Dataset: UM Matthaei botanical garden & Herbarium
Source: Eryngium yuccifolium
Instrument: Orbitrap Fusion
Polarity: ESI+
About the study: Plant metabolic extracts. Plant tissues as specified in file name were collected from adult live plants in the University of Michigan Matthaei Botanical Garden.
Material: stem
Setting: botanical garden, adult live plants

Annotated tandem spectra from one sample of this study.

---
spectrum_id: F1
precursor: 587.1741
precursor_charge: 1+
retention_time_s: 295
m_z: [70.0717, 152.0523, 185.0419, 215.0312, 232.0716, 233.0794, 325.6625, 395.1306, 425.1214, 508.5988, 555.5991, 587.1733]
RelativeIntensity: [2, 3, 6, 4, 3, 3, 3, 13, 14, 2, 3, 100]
ion: [null, null, "C6H10NaO5+", "C10H8NaO4+", "C11H13NaO4+•", "C11H14NaO4+", null, "C17H24NaO9+", "C21H22NaO8+", null, null, "C27H32NaO13+ precursor"]
Interpretation: Ion C27H32NaO13+, likely [M+Na]+ of C27H32O13; structure open.
Chance of each structure for C27H32O13 [M+Na]+: 0.15 COc1cc(C=CC=O)cc2c1OC(CO)C(c1cc(OC)c(OC3OC(CO)C(O)C(O)C3O)c(OC)c1)O2 (in silico); 0.85 something else

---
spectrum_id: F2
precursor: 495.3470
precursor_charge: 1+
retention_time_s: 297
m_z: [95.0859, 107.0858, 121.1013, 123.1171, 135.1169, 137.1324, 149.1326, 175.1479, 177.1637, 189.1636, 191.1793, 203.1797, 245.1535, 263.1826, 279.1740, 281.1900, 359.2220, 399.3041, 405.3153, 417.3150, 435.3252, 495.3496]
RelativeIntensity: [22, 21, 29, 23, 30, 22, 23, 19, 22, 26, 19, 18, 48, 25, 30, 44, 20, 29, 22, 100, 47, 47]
ion: ["C7H11+", "C8H11+", null, "C9H15+", null, "C10H17+", "C11H17+", "C13H19+", "C13H21+", "C14H21+", "C14H23+", "C15H23+", "C16H21O2+", null, "C20H23O+", "C20H25O+", "C22H31O4+", "C30H39+ (loss of C2H8O4)", "C29H41O+ (loss of C3H6O3)", "C30H41O+ (loss of C2H6O3)", "C30H43O2+ (loss of C2H4O2)", "C32H47O4+ precursor"]
Interpretation: The ion is C32H47O4+.

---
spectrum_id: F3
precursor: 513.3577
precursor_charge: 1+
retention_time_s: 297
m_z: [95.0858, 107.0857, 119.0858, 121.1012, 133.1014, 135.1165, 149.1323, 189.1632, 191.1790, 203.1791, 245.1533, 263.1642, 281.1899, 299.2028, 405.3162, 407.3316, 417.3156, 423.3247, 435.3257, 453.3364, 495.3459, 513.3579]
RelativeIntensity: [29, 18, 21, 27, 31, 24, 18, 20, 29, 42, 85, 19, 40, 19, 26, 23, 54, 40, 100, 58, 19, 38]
ion: ["C7H11+", "C8H11+", "C9H11+", null, "C10H13+", null, "C11H17+", "C14H21+", "C14H23+", "C15H23+", "C16H21O2+", "C16H23O3+", "C20H25O+", null, "C29H41O+", "C29H43O+", "C30H41O+ (loss of C2H8O4)", "C29H43O2+ (loss of C3H6O3)", "C30H43O2+ (loss of C2H6O3)", "C30H45O3+ (loss of C2H4O2)", "C32H47O4+ (loss of H2O)", "C32H49O5+ precursor"]
Interpretation: The ion is C32H49O5+.

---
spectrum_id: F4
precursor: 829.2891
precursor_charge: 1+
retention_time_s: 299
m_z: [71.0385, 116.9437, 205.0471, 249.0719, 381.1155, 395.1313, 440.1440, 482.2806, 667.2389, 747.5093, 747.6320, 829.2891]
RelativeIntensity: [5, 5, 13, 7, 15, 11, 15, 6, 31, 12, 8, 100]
ion: [null, null, "C9H10NaO4+", null, "C16H22NaO9+", "C17H24NaO9+", "C22H25NaO8+•", null, null, null, null, "C39H50NaO18+ precursor"]
Interpretation: Ion C39H50NaO18+, likely [M+Na]+ of C39H50O18; structure open.
Chance of each structure for C39H50O18 [M+Na]+: 0.29 COc1cc(C2OCC3C(c4cc(OC)c(OC(CO)C(O)c5cc(OC)c(OC6OC(CO)C(O)C(O)C6O)c(OC)c5)c(OC)c4)OCC23)cc(OC)c1O; 0.07 COc1cc(C(O)C(CO)Oc2c(OC)cc(C3OCC4C(c5cc(OC)c(OC6OC(CO)C(O)C(O)C6O)c(OC)c5)OCC34)cc2OC)cc(OC)c1O; 0.03 COc1cc(C2OCC3C(c4cc(OC)c(OC(CO)C(O)c5ccc(OC)c(OC6OC(CO)C(O)C(O)C6O)c5OC)c(OC)c4)OCC23)cc(OC)c1O (in silico); 0.61 something else

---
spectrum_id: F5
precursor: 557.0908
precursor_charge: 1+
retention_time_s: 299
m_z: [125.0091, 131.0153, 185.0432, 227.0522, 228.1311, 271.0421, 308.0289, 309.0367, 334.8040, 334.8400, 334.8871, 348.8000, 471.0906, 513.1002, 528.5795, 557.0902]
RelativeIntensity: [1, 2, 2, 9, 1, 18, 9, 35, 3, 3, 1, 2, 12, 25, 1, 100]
ion: [null, null, "C6H10NaO5+", "C8H12NaO6+", null, "C9H12NaO8+", "C15H9NaO6+•", "C15H10NaO6+", null, null, null, null, "C21H20NaO11+ (loss of C3H2O3)", "C23H22NaO12+ (loss of CO2)", null, "C24H22NaO14+ precursor"]
Interpretation: Ion C24H22NaO14+, likely [M+Na]+ of C24H22O14; structure open.
Chance of each structure for C24H22O14 [M+Na]+: 0.49 UNII-Y21Y84KXUM, O=C(O)CC(=O)OCC1OC(Oc2c(-c3ccc(O)cc3)oc3cc(O)cc(O)c3c2=O)C(O)C(O)C1O; 0.13 O=C(O)CC(=O)OC1C(O)C(CO)OC(Oc2c(-c3ccc(O)cc3)oc3cc(O)cc(O)c3c2=O)C1O; 0.11 O=C(O)CC(=O)OC1C(CO)OC(Oc2c(-c3ccc(O)cc3)oc3cc(O)cc(O)c3c2=O)C(O)C1O; 0.27 something else

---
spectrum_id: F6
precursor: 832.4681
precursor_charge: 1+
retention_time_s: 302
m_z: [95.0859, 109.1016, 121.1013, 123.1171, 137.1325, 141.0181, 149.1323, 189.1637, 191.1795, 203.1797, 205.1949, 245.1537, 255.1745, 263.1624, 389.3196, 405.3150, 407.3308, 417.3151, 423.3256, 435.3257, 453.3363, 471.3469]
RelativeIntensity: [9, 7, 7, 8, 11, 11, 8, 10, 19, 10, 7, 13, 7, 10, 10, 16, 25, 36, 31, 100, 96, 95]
ion: ["C7H11+", "C8H13+", null, "C9H15+", "C10H17+", "C6H5O4+", "C11H17+", "C14H21+", "C14H23+", "C15H23+", "C15H25+", "C16H21O2+", "C18H23O+", null, "C29H41+", "C29H41O+", "C29H43O+", "C30H41O+", "C29H43O2+", "C30H43O2+", "C30H45O3+", "C30H47O4+"]
Interpretation: Ion C41H70NO16+, likely [M+NH4]+ of C41H66O16; structure open.

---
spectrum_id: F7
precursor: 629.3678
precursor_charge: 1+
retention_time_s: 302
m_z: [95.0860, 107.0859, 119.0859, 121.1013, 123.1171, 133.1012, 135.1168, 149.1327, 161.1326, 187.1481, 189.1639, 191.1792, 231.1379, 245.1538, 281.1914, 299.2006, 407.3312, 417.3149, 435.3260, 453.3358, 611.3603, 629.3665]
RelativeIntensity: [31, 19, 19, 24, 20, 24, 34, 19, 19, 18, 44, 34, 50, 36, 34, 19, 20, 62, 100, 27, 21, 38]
ion: ["C7H11+", "C8H11+", "C9H11+", null, "C9H15+", "C10H13+", null, "C11H17+", "C12H17+", "C14H19+", "C14H21+", "C14H23+", "C15H19O2+", "C16H21O2+", "C20H25O+", "C20H27O2+", "C29H43O+", "C30H41O+", "C30H43O2+", "C30H45O3+", "C36H51O8+ (loss of H2O)", "C36H53O9+ precursor"]
Interpretation: The ion is C36H53O9+.

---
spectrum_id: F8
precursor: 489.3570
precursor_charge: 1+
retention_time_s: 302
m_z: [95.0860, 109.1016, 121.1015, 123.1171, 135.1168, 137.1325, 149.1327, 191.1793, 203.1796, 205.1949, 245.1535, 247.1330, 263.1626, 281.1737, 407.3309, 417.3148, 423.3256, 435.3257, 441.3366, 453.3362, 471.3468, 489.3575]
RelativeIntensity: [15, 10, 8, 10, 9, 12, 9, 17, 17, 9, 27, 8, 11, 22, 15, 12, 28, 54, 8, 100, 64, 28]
ion: ["C7H11+", "C8H13+", null, "C9H15+", null, "C10H17+", "C11H17+", "C14H23+", "C15H23+", "C15H25+", "C16H21O2+", "C15H19O3+", null, "C16H25O4+", "C29H43O+ (loss of CH6O4)", "C30H41O+ (loss of H8O4)", "C29H43O2+ (loss of CH6O3)", "C30H43O2+ (loss of 3 H2O)", "C29H45O3+ (loss of CH4O2)", "C30H45O3+ (loss of 2 H2O)", "C30H47O4+ (loss of H2O)", "C30H49O5+ precursor"]
Interpretation: The ion is C30H49O5+.

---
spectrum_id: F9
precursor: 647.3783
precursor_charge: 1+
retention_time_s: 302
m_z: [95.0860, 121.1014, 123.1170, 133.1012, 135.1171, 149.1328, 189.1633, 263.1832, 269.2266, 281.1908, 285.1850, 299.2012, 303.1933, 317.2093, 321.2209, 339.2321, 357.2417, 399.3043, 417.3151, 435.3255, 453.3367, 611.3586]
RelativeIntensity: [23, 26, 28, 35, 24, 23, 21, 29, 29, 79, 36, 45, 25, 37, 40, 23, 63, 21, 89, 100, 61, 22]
ion: ["C7H11+", null, "C9H15+", "C10H13+", null, "C11H17+", "C14H21+", null, "C20H29+", "C20H25O+", "C19H25O2+", "C20H27O2+", null, null, "C23H29O+", "C23H31O2+", "C23H33O3+", null, "C30H41O+", "C30H43O2+", "C30H45O3+", "C36H51O8+ (loss of 2 H2O)"]
Interpretation: The ion is C36H55O10+.

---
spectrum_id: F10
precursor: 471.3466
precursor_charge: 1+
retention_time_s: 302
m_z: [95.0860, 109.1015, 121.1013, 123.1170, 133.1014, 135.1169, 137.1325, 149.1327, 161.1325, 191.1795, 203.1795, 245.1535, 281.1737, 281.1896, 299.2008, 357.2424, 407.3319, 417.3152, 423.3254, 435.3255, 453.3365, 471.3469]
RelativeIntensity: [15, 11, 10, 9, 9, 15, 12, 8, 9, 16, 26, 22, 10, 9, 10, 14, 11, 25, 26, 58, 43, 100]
ion: ["C7H11+", "C8H13+", null, "C9H15+", "C10H13+", null, "C10H17+", "C11H17+", "C12H17+", "C14H23+", "C15H23+", "C16H21O2+", "C16H25O4+", "C20H25O+", "C20H27O2+", "C23H33O3+", "C29H43O+ (loss of CH2O2 + H2O)", "C30H41O+ (loss of 3 H2O)", "C29H43O2+ (loss of CH4O2)", "C30H43O2+ (loss of 2 H2O)", "C30H45O3+ (loss of H2O)", "C30H47O4+ precursor"]
Interpretation: The ion is C30H47O4+. May be an in-source fragment of F6.

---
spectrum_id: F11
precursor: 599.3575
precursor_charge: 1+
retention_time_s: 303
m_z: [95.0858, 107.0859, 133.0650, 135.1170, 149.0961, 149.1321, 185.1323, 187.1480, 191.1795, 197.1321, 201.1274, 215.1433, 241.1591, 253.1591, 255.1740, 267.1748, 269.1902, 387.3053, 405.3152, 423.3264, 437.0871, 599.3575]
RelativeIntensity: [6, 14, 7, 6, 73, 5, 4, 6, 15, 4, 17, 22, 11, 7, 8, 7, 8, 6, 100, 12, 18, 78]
ion: ["C7H11+", "C8H11+", "C9H9O+", null, "C10H13O+", "C11H17+", "C14H17+", "C14H19+", "C14H23+", "C15H17+", "C14H17O+", "C15H19O+", "C17H21O+", "C18H21O+", "C18H23O+", "C19H23O+", "C19H25O+", "C29H39+", "C29H41O+", "C29H43O2+", null, "C35H51O8+ precursor"]
Interpretation: The ion is C35H51O8+.

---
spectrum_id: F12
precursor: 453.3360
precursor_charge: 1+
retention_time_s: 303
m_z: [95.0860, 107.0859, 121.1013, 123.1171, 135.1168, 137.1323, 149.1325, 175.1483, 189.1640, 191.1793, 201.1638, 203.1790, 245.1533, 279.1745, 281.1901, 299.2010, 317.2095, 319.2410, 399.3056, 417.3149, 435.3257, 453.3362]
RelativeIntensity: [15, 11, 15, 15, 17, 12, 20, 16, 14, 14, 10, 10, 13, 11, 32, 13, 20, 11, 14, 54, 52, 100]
ion: ["C7H11+", "C8H11+", null, "C9H15+", null, "C10H17+", "C11H17+", "C13H19+", "C14H21+", "C14H23+", "C15H21+", "C15H23+", "C16H21O2+", "C20H23O+", "C20H25O+", "C20H27O2+", null, "C24H31+", "C30H39+ (loss of 3 H2O)", "C30H41O+ (loss of 2 H2O)", "C30H43O2+ (loss of H2O)", "C30H45O3+ precursor"]
Interpretation: The ion is C30H45O3+. May be an in-source fragment. Co-elutes with F6, which gives this ion as a fragment: possibly formed in the source.

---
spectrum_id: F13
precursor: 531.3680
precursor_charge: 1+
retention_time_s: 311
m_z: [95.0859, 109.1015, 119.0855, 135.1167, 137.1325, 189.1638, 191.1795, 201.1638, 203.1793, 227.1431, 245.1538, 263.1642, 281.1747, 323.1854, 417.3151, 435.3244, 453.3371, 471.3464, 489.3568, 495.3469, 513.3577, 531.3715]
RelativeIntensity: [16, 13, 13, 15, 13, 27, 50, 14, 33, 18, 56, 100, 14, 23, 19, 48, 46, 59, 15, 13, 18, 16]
ion: ["C7H11+", "C8H13+", "C9H11+", null, "C10H17+", "C14H21+", "C14H23+", "C15H21+", "C15H23+", "C16H19O+", "C16H21O2+", "C16H23O3+", "C16H25O4+", "C18H27O5+", "C30H41O+", "C30H43O2+ (loss of C2H8O4)", "C30H45O3+ (loss of C2H6O3)", "C30H47O4+ (loss of C2H4O2)", "C30H49O5+ (loss of C2H2O)", "C32H47O4+ (loss of 2 H2O)", "C32H49O5+ (loss of H2O)", "C32H51O6+ precursor"]
Interpretation: The ion is C32H51O6+. Class: Prenol lipids.

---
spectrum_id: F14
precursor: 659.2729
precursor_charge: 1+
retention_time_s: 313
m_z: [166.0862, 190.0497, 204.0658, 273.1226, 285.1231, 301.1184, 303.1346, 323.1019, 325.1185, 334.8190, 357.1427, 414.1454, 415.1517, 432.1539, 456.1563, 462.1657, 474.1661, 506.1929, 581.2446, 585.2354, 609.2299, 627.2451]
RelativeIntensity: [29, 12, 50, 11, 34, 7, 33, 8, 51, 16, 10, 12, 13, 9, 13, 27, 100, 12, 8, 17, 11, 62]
ion: ["C9H12NO2+", "C10H8NO3+", "C11H10NO3+", "C15H17N2O3+", "C16H17N2O3+", "C16H17N2O4+", "C16H19N2O4+", "C18H15N2O4+", "C18H17N2O4+", null, null, "C24H20N3O4+", "C21H23N2O7+", null, "C26H22N3O5+", "C25H24N3O6+", "C26H24N3O6+", "C27H28N3O7+", null, "C32H33N4O7+ (loss of C3H6O2)", null, "C34H35N4O8+ (loss of CH4O)"]
Interpretation: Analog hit: Ep-PxB-6 | C=CC1=C(C)C(=Cc2[nH]c(C3c4[nH]c(Cc5[nH]c(C=O)c(C)c5CCO)c(C)c4C(=O)C3C(=O)OC)c(CCC(=O)O)c2C)NC1=O | [M+H]+ | delta +15.9949 | +O. (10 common, 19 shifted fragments) So [M+H]+ of C35H38N4O9. Most simply an extra oxygen (hydroxylated or oxidized form), position undetermined. The formula is firmer than the structure.

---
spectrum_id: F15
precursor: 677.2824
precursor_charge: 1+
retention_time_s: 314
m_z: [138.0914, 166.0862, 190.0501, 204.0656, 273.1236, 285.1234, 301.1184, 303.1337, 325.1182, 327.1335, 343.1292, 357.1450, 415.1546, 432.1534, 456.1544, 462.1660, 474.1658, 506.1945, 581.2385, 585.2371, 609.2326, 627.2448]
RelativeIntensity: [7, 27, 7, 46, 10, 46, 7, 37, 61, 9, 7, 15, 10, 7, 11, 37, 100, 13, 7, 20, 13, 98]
ion: ["C8H12NO+", "C9H12NO2+", "C10H8NO3+", "C11H10NO3+", "C15H17N2O3+", "C16H17N2O3+", "C16H17N2O4+", "C16H19N2O4+", "C18H17N2O4+", "C18H19N2O4+", "C18H19N2O5+", "C19H21N2O5+", "C26H23O5+", null, "C26H22N3O5+", "C25H24N3O6+", "C26H24N3O6+", null, null, "C32H33N4O7+ (loss of C3H8O3)", null, "C34H35N4O8+ (loss of CH6O2)"]
Interpretation: Ion C35H41N4O10+, likely [M+H]+ of C35H40N4O10; structure open. Class: Tetrapyrroles and derivatives.

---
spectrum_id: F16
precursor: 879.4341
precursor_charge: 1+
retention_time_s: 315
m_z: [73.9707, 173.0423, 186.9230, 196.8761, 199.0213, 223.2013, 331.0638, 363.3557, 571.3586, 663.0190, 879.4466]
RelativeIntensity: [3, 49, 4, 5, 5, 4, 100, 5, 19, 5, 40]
ion: [null, "C5H10NaO5+", null, null, "C6H8NaO6+", null, "C11H16NaO10+", null, "C32H52NaO7+", null, null]
Interpretation: Ion C43H68NaO17+, likely [M+Na]+ of C43H68O17; structure open.

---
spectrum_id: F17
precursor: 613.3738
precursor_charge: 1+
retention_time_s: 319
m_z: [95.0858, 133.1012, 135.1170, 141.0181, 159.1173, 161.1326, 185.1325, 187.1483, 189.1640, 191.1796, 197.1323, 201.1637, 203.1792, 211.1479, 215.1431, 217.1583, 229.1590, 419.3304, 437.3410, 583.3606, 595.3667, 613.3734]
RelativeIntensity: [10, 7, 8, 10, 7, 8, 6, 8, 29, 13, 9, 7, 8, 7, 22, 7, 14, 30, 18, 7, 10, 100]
ion: ["C7H11+", "C10H13+", null, "C6H5O4+", "C12H15+", "C12H17+", "C14H17+", "C14H19+", "C14H21+", "C14H23+", "C15H17+", "C15H21+", "C15H23+", "C16H19+", "C15H19O+", "C15H21O+", "C16H21O+", "C30H43O+", "C30H45O2+", "C35H51O7+ (loss of CH2O)", null, "C36H53O8+ precursor"]
Interpretation: The ion is C36H53O8+.

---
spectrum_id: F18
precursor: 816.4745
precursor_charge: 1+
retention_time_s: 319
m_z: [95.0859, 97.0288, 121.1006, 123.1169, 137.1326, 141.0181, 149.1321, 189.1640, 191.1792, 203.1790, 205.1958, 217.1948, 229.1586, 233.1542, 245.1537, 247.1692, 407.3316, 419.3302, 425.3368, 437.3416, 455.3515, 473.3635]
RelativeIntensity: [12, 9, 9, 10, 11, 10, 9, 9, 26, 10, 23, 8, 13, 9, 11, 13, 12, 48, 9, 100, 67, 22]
ion: ["C7H11+", "C5H5O2+", null, "C9H15+", "C10H17+", "C6H5O4+", "C11H17+", "C14H21+", "C14H23+", "C15H23+", "C15H25+", "C16H25+", "C16H21O+", "C15H21O2+", "C16H21O2+", "C16H23O2+", "C29H43O+", "C30H43O+", null, "C30H45O2+", "C30H47O3+", "C30H49O4+"]
Interpretation: Ion C41H70NO15+, likely [M+NH4]+ of C41H66O15; structure open.

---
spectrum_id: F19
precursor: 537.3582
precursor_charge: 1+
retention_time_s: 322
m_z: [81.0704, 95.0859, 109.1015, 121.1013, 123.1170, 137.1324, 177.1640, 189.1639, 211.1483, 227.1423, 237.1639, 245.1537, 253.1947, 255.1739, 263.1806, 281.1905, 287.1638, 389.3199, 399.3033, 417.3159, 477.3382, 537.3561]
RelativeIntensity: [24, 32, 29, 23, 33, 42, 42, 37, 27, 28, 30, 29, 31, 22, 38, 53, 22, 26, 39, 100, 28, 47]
ion: ["C6H9+", "C7H11+", "C8H13+", null, "C9H15+", "C10H17+", "C13H21+", "C14H21+", "C16H19+", "C16H19O+", "C18H21+", "C16H21O2+", "C19H25+", "C18H23O+", "C20H23+", "C20H25O+", "C18H23O3+", "C29H41+", "C30H39+", "C30H41O+", "C32H45O3+ (loss of C2H4O2)", "C34H49O5+ precursor"]
Interpretation: The ion is C34H49O5+. This ion alone may not settle the call.

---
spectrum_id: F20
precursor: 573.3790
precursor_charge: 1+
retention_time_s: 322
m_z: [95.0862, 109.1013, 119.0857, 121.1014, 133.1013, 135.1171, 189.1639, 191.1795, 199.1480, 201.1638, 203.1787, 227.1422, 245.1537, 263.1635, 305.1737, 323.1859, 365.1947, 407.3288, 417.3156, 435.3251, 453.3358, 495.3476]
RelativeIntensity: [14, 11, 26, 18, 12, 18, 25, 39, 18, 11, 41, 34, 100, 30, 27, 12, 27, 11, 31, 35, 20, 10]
ion: ["C7H11+", "C8H13+", "C9H11+", null, "C10H13+", null, "C14H21+", "C14H23+", "C15H19+", "C15H21+", "C15H23+", "C16H19O+", "C16H21O2+", "C16H23O3+", "C18H25O4+", "C18H27O5+", "C20H29O6+", null, null, "C30H43O2+", "C30H45O3+", "C32H47O4+ (loss of C2H6O3)"]
Interpretation: The ion is C34H53O7+.

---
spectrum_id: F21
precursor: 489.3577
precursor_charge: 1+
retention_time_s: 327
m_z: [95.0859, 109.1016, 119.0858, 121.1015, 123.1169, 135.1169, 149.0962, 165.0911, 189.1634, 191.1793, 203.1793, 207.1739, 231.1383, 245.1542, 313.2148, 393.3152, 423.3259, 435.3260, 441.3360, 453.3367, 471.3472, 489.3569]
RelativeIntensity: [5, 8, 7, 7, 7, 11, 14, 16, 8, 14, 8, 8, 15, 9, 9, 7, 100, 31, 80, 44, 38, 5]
ion: ["C7H11+", "C8H13+", "C9H11+", null, "C9H15+", null, "C10H13O+", "C10H13O2+", "C14H21+", "C14H23+", "C15H23+", "C14H23O+", "C15H19O2+", "C16H21O2+", null, "C28H41O+ (loss of C2H8O4)", "C29H43O2+ (loss of CH6O3)", "C30H43O2+ (loss of 3 H2O)", "C29H45O3+ (loss of CH4O2)", "C30H45O3+ (loss of 2 H2O)", "C30H47O4+ (loss of H2O)", "C30H49O5+ precursor"]
Interpretation: The ion is C30H49O5+.

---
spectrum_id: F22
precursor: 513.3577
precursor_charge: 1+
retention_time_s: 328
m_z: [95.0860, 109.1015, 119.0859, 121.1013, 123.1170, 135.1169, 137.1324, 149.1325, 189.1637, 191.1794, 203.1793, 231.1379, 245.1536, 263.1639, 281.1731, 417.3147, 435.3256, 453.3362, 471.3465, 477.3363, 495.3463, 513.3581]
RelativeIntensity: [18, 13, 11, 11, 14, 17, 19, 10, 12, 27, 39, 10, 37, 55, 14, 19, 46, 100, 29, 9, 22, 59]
ion: ["C7H11+", "C8H13+", "C9H11+", null, "C9H15+", null, "C10H17+", "C11H17+", "C14H21+", "C14H23+", "C15H23+", "C15H19O2+", "C16H21O2+", "C16H23O3+", null, "C30H41O+ (loss of C2H8O4)", "C30H43O2+ (loss of C2H6O3)", "C30H45O3+ (loss of C2H4O2)", "C30H47O4+ (loss of C2H2O)", "C32H45O3+ (loss of 2 H2O)", "C32H47O4+ (loss of H2O)", "C32H49O5+ precursor"]
Interpretation: The ion is C32H49O5+.

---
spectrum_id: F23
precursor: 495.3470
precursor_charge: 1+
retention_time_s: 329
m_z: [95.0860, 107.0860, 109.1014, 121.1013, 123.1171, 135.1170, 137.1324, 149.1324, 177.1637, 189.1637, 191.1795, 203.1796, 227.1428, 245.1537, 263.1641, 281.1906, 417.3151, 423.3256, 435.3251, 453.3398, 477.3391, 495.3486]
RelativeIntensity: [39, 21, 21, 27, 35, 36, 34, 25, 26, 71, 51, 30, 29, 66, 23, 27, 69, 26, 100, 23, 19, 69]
ion: ["C7H11+", "C8H11+", "C8H13+", null, "C9H15+", null, "C10H17+", "C11H17+", "C13H21+", "C14H21+", "C14H23+", "C15H23+", "C16H19O+", "C16H21O2+", "C16H23O3+", "C20H25O+", "C30H41O+ (loss of C2H6O3)", "C29H43O2+ (loss of C3H4O2)", "C30H43O2+ (loss of C2H4O2)", null, "C32H45O3+ (loss of H2O)", "C32H47O4+ precursor"]
Interpretation: The ion is C32H47O4+. Class: Prenol lipids. Co-elutes with F22, which gives this ion as a fragment: possibly formed in the source.

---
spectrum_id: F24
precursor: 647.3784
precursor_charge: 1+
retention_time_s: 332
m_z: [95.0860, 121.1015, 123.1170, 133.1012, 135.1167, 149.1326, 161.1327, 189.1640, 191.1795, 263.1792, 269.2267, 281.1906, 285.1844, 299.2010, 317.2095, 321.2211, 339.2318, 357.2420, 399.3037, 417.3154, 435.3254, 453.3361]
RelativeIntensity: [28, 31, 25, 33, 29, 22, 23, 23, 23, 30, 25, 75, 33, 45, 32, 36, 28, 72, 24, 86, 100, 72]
ion: ["C7H11+", null, "C9H15+", "C10H13+", null, "C11H17+", "C12H17+", "C14H21+", "C14H23+", "C20H23+", "C20H29+", "C20H25O+", "C19H25O2+", "C20H27O2+", null, "C23H29O+", "C23H31O2+", "C23H33O3+", null, "C30H41O+", "C30H43O2+", "C30H45O3+"]
Interpretation: The ion is C36H55O10+.

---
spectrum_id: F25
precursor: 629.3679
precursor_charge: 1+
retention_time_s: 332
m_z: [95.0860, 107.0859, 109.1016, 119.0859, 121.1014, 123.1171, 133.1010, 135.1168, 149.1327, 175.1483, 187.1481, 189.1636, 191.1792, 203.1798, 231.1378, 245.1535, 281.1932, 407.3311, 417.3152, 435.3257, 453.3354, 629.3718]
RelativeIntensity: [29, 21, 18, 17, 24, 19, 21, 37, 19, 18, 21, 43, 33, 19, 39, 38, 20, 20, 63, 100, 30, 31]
ion: ["C7H11+", "C8H11+", "C8H13+", "C9H11+", null, "C9H15+", "C10H13+", null, "C11H17+", "C13H19+", "C14H19+", "C14H21+", "C14H23+", "C15H23+", "C15H19O2+", "C16H21O2+", null, "C29H43O+", "C30H41O+", "C30H43O2+", "C30H45O3+", "C36H53O9+ precursor"]
Interpretation: The ion is C36H53O9+.
